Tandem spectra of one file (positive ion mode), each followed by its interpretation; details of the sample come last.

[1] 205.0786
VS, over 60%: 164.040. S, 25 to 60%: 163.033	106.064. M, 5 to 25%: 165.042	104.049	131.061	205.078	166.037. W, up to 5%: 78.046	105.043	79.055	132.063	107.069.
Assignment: C11H13N2S+; most likely C11H12N2S as [M+H]+. No structure assigned. Confidence 0.98. It comes off at 393 s.
Fragment ions: m/z 104.049 C7H6N+; m/z 106.064 C7H8N+ (C4H5NS lost); m/z 131.061 C8H7N2+ (C3H6S lost); m/z 163.033 C8H7N2S+ (C3H6 lost); m/z 164.040 C8H8N2S+•; m/z 205.078 C11H13N2S+ (precursor)
Ranked candidates for C11H12N2S [M+H]+: 6-methyl-2-prop-2-enylsulfanyl-1H-benzimidazole, C=CCSc1nc2ccc(C)cc2[nH]1: 0.38; 4-methyl-2-prop-2-enylsulfanyl-1H-benzimidazole, C=CCSc1nc2c(C)cccc2[nH]1: 0.04; none of these: 0.58

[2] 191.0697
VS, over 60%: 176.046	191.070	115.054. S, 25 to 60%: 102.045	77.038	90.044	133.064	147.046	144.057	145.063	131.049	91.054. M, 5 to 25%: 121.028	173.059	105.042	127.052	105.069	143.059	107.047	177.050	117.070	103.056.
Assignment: The ion is C11H11O3+. Confidence 1.00. It comes off at 395 s.
Fragment ions: m/z 77.038 C6H5+; m/z 91.054 C7H7+; m/z 105.069 C8H9+ (C3H2O3 lost); m/z 115.054 C9H7+ (C2H4O3 lost); m/z 117.070 C9H9+ (C2H2O3 lost); m/z 121.028 C7H5O2+ (C4H6O lost); m/z 131.049 C9H7O+ (C2H4O2 lost); m/z 133.064 C9H9O+ (C2H2O2 lost); m/z 144.057 C10H8O+•; m/z 173.059 C11H9O2+ (H2O lost); m/z 176.046 C10H8O3+•; m/z 191.070 C11H11O3+ (precursor)

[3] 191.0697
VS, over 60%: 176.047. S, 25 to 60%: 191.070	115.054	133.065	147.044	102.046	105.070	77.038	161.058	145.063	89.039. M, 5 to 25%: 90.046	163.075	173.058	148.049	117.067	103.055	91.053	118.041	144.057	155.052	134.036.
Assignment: The ion is C11H11O3+. Confidence 1.00. It comes off at 394 s.
Fragment ions: m/z 77.038 C6H5+; m/z 89.039 C7H5+; m/z 90.046 C7H6+•; m/z 91.053 C7H7+; m/z 102.046 C8H6+•; m/z 103.055 C8H7+ (C3H4O3 lost); m/z 105.070 C8H9+ (C3H2O3 lost); m/z 115.054 C9H7+ (C2H4O3 lost); m/z 118.041 C8H6O+•; m/z 133.065 C9H9O+ (C2H2O2 lost); m/z 134.036 C8H6O2+•; m/z 144.057 C10H8O+•; m/z 147.044 C9H7O2+ (C2H4O lost); m/z 163.075 C10H11O2+ (CO lost); m/z 173.058 C11H9O2+ (H2O lost); m/z 176.047 C10H8O3+•; m/z 191.070 C11H11O3+ (precursor)

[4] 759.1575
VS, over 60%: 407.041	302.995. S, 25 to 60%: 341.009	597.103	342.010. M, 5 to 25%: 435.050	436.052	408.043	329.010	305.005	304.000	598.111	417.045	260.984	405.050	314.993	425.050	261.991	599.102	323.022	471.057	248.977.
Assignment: No confident match or formula. It comes off at 383 s.

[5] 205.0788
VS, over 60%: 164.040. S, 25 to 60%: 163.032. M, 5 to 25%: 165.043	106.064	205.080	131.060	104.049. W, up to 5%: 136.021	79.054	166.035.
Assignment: C11H13N2S+; most likely C11H12N2S as [M+H]+. No structure assigned. Confidence 0.98. It comes off at 395 s.
Fragment ions: m/z 104.049 C7H6N+; m/z 106.064 C7H8N+ (C4H5NS lost); m/z 131.060 C8H7N2+ (C3H6S lost); m/z 136.021 C7H6NS+ (C4H7N lost); m/z 163.032 C8H7N2S+ (C3H6 lost); m/z 164.040 C8H8N2S+•; m/z 205.080 C11H13N2S+ (precursor)
Ranked candidates for C11H12N2S [M+H]+: 6-methyl-2-prop-2-enylsulfanyl-1H-benzimidazole, C=CCSc1nc2ccc(C)cc2[nH]1: 0.38; 4-methyl-2-prop-2-enylsulfanyl-1H-benzimidazole, C=CCSc1nc2c(C)cccc2[nH]1: 0.04; none of these: 0.58

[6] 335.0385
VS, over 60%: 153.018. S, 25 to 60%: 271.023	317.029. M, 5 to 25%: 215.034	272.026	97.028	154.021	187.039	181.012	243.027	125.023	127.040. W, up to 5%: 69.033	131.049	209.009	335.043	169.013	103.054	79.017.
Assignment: C15H11O9+; most likely C15H10O9 as [M+H]+. No structure assigned. Confidence 0.99. It comes off at 385 s.
Fragment ions: m/z 69.033 C4H5O+; m/z 97.028 C5H5O2+; m/z 125.023 C6H5O3+; m/z 131.049 C9H7O+; m/z 153.018 C7H5O4+; m/z 181.012 C8H5O5+; m/z 187.039 C11H7O3+; m/z 209.009 C9H5O6+; m/z 215.034 C12H7O4+; m/z 243.027 C13H7O5+ (C2H4O4 lost); m/z 317.029 C15H9O8+ (H2O lost); m/z 335.043 C15H11O9+ (precursor)

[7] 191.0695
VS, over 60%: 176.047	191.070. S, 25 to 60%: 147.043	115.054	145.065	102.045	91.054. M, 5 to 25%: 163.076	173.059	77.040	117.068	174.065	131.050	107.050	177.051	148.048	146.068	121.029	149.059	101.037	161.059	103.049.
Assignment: The ion is C11H11O3+. Confidence 1.00. It comes off at 391 s.
Fragment ions: m/z 91.054 C7H7+; m/z 102.045 C8H6+•; m/z 107.050 C7H7O+ (C4H4O2 lost); m/z 115.054 C9H7+ (C2H4O3 lost); m/z 145.065 C10H9O+ (CH2O2 lost); m/z 147.043 C9H7O2+ (C2H4O lost); m/z 149.059 C9H9O2+ (C2H2O lost); m/z 161.059 C10H9O2+ (CH2O lost); m/z 163.076 C10H11O2+ (CO lost); m/z 173.059 C11H9O2+ (H2O lost); m/z 176.047 C10H8O3+•; m/z 191.070 C11H11O3+ (precursor)

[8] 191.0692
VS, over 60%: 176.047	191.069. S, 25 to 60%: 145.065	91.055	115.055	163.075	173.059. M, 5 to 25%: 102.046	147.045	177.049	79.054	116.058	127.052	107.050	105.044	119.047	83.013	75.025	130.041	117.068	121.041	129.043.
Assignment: The ion is C11H11O3+. Confidence 1.00. It comes off at 392 s.
Fragment ions: m/z 79.054 C6H7+; m/z 83.013 C4H3O2+; m/z 91.055 C7H7+; m/z 102.046 C8H6+•; m/z 107.050 C7H7O+ (C4H4O2 lost); m/z 115.055 C9H7+ (C2H4O3 lost); m/z 145.065 C10H9O+ (CH2O2 lost); m/z 163.075 C10H11O2+ (CO lost); m/z 173.059 C11H9O2+ (H2O lost); m/z 176.047 C10H8O3+•; m/z 191.069 C11H11O3+ (precursor)

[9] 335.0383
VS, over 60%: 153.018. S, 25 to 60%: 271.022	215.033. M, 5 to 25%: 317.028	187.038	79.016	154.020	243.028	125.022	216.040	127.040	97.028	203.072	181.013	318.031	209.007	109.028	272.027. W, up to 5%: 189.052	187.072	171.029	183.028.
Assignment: C15H11O9+; most likely C15H10O9 as [M+H]+. No structure assigned. Confidence 0.98. It comes off at 384 s.
Fragment ions: m/z 97.028 C5H5O2+; m/z 109.028 C6H5O2+; m/z 153.018 C7H5O4+; m/z 181.013 C8H5O5+; m/z 187.038 C11H7O3+; m/z 209.007 C9H5O6+; m/z 215.033 C12H7O4+; m/z 243.028 C13H7O5+ (C2H4O4 lost); m/z 317.028 C15H9O8+ (H2O lost)

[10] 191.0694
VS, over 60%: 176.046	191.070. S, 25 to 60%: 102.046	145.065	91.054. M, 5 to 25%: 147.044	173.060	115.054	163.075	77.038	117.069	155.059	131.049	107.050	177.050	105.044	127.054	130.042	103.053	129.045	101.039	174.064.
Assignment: The ion is C11H11O3+. Confidence 1.00. It comes off at 379 s.
Fragment ions: m/z 77.038 C6H5+; m/z 91.054 C7H7+; m/z 101.039 C8H5+ (C3H6O3 lost); m/z 102.046 C8H6+•; m/z 107.050 C7H7O+ (C4H4O2 lost); m/z 115.054 C9H7+ (C2H4O3 lost); m/z 117.069 C9H9+ (C2H2O3 lost); m/z 127.054 C10H7+ (CH2O2 + H2O lost); m/z 131.049 C9H7O+ (C2H4O2 lost); m/z 145.065 C10H9O+ (CH2O2 lost); m/z 147.044 C9H7O2+ (C2H4O lost); m/z 163.075 C10H11O2+ (CO lost); m/z 173.060 C11H9O2+ (H2O lost); m/z 176.046 C10H8O3+•; m/z 191.070 C11H11O3+ (precursor)

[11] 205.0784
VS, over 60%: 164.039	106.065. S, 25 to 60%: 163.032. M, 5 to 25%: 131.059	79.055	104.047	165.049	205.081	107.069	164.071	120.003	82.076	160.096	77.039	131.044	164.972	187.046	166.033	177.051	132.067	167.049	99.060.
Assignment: C11H13N2S+; most likely C11H12N2S as [M+H]+. No structure assigned. Confidence 0.95. It comes off at 391 s.
Fragment ions: m/z 77.039 C6H5+; m/z 79.055 C6H7+; m/z 106.065 C7H8N+ (C4H5NS lost); m/z 120.003 C7H4S+•; m/z 163.032 C8H7N2S+ (C3H6 lost); m/z 164.039 C8H8N2S+•; m/z 165.049 C8H9N2S+ (C3H4 lost); m/z 205.081 C11H13N2S+ (precursor)
Ranked candidates for C11H12N2S [M+H]+: 6-methyl-2-prop-2-enylsulfanyl-1H-benzimidazole, C=CCSc1nc2ccc(C)cc2[nH]1: 0.38; 4-methyl-2-prop-2-enylsulfanyl-1H-benzimidazole, C=CCSc1nc2c(C)cccc2[nH]1: 0.04; none of these: 0.58

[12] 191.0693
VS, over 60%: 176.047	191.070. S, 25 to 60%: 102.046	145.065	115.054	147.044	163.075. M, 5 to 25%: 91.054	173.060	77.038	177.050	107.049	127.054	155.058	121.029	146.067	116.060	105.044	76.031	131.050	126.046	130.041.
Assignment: The ion is C11H11O3+. Confidence 1.00. It comes off at 378 s.
Fragment ions: m/z 77.038 C6H5+; m/z 91.054 C7H7+; m/z 102.046 C8H6+•; m/z 107.049 C7H7O+ (C4H4O2 lost); m/z 115.054 C9H7+ (C2H4O3 lost); m/z 121.029 C7H5O2+ (C4H6O lost); m/z 127.054 C10H7+ (CH2O2 + H2O lost); m/z 145.065 C10H9O+ (CH2O2 lost); m/z 147.044 C9H7O2+ (C2H4O lost); m/z 163.075 C10H11O2+ (CO lost); m/z 173.060 C11H9O2+ (H2O lost); m/z 176.047 C10H8O3+•; m/z 191.070 C11H11O3+ (precursor)

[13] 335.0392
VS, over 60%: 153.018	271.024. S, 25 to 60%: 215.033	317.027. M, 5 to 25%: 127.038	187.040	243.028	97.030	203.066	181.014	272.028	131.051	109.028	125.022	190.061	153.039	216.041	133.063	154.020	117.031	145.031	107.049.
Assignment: C15H11O9+; most likely C15H10O9 as [M+H]+. No structure assigned. Confidence 0.94. It comes off at 384 s.
Fragment ions: m/z 107.049 C7H7O+; m/z 109.028 C6H5O2+; m/z 125.022 C6H5O3+; m/z 153.018 C7H5O4+; m/z 181.014 C8H5O5+; m/z 215.033 C12H7O4+; m/z 243.028 C13H7O5+ (C2H4O4 lost); m/z 317.027 C15H9O8+ (H2O lost)

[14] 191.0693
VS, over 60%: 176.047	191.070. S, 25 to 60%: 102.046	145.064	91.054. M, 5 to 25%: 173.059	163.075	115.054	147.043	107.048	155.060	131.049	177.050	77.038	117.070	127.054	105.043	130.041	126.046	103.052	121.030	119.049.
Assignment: The ion is C11H11O3+. Confidence 1.00. It comes off at 379 s.
Fragment ions: m/z 77.038 C6H5+; m/z 91.054 C7H7+; m/z 102.046 C8H6+•; m/z 107.048 C7H7O+ (C4H4O2 lost); m/z 115.054 C9H7+ (C2H4O3 lost); m/z 117.070 C9H9+ (C2H2O3 lost); m/z 119.049 C8H7O+ (C3H4O2 lost); m/z 127.054 C10H7+ (CH2O2 + H2O lost); m/z 131.049 C9H7O+ (C2H4O2 lost); m/z 145.064 C10H9O+ (CH2O2 lost); m/z 147.043 C9H7O2+ (C2H4O lost); m/z 163.075 C10H11O2+ (CO lost); m/z 173.059 C11H9O2+ (H2O lost); m/z 176.047 C10H8O3+•; m/z 191.070 C11H11O3+ (precursor)

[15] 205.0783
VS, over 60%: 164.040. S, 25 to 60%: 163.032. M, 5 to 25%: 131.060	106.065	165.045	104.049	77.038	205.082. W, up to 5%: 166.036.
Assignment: C11H13N2S+; most likely C11H12N2S as [M+H]+. No structure assigned. Confidence 0.98. It comes off at 393 s.
Fragment ions: m/z 77.038 C6H5+; m/z 104.049 C7H6N+; m/z 106.065 C7H8N+ (C4H5NS lost); m/z 131.060 C8H7N2+ (C3H6S lost); m/z 163.032 C8H7N2S+ (C3H6 lost); m/z 164.040 C8H8N2S+•
Ranked candidates for C11H12N2S [M+H]+: 6-methyl-2-prop-2-enylsulfanyl-1H-benzimidazole, C=CCSc1nc2ccc(C)cc2[nH]1: 0.38; 4-methyl-2-prop-2-enylsulfanyl-1H-benzimidazole, C=CCSc1nc2c(C)cccc2[nH]1: 0.04; none of these: 0.58

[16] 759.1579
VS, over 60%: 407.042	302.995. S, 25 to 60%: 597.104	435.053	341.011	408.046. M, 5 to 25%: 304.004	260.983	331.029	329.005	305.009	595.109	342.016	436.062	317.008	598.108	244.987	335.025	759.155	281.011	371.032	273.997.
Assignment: Not annotated. It comes off at 382 s.

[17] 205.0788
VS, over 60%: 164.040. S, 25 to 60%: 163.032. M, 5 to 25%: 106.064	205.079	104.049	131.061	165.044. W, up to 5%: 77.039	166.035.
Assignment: C11H13N2S+; most likely C11H12N2S as [M+H]+. No structure assigned. Confidence 0.98. It comes off at 395 s.
Fragment ions: m/z 104.049 C7H6N+; m/z 106.064 C7H8N+ (C4H5NS lost); m/z 131.061 C8H7N2+ (C3H6S lost); m/z 163.032 C8H7N2S+ (C3H6 lost); m/z 164.040 C8H8N2S+•; m/z 205.079 C11H13N2S+ (precursor)
Ranked candidates for C11H12N2S [M+H]+: 6-methyl-2-prop-2-enylsulfanyl-1H-benzimidazole, C=CCSc1nc2ccc(C)cc2[nH]1: 0.38; 4-methyl-2-prop-2-enylsulfanyl-1H-benzimidazole, C=CCSc1nc2c(C)cccc2[nH]1: 0.04; none of these: 0.58

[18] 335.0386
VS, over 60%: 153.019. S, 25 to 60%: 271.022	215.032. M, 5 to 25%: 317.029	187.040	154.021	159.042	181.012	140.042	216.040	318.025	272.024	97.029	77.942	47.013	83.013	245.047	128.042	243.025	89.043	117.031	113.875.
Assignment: C15H11O9+; most likely C15H10O9 as [M+H]+. No structure assigned. Confidence 0.95. It comes off at 399 s.
Fragment ions: m/z 47.013 CH3O2+; m/z 83.013 C4H3O2+; m/z 97.029 C5H5O2+; m/z 153.019 C7H5O4+; m/z 181.012 C8H5O5+; m/z 215.032 C12H7O4+; m/z 317.029 C15H9O8+ (H2O lost)

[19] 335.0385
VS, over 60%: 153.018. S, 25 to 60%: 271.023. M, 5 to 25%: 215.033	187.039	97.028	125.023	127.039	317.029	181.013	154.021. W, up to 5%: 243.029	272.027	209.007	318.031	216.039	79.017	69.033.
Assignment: The ion is C15H11O9+. Confidence 1.00. It comes off at 386 s.
Fragment ions: m/z 97.028 C5H5O2+; m/z 125.023 C6H5O3+; m/z 153.018 C7H5O4+; m/z 181.013 C8H5O5+; m/z 187.039 C11H7O3+; m/z 215.033 C12H7O4+; m/z 243.029 C13H7O5+ (C2H4O4 lost); m/z 317.029 C15H9O8+ (H2O lost)

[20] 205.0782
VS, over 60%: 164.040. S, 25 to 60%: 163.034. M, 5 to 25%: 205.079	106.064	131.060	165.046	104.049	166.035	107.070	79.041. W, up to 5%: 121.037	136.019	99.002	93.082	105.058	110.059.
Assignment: C11H13N2S+; most likely C11H12N2S as [M+H]+. No structure assigned. Confidence 0.97. It comes off at 392 s.
Fragment ions: m/z 99.002 C3H3N2S+; m/z 104.049 C7H6N+; m/z 106.064 C7H8N+ (C4H5NS lost); m/z 131.060 C8H7N2+ (C3H6S lost); m/z 164.040 C8H8N2S+•; m/z 205.079 C11H13N2S+ (precursor)
Ranked candidates for C11H12N2S [M+H]+: 6-methyl-2-prop-2-enylsulfanyl-1H-benzimidazole, C=CCSc1nc2ccc(C)cc2[nH]1: 0.38; 4-methyl-2-prop-2-enylsulfanyl-1H-benzimidazole, C=CCSc1nc2c(C)cccc2[nH]1: 0.04; none of these: 0.58

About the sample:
Organism or sample type: Nepenthes x ventrata
Mass spectrometer: Bruker Daltonics maXis series
Preparation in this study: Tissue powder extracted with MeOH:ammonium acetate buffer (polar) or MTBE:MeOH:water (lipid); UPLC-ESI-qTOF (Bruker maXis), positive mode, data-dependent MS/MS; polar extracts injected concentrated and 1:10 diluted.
Treatment: untreated (no prey)
Material: pitcher tissue
Time: 72 h
Extract: polar (methanol buffer)
Method: concentrated injection, positive mode
Dataset: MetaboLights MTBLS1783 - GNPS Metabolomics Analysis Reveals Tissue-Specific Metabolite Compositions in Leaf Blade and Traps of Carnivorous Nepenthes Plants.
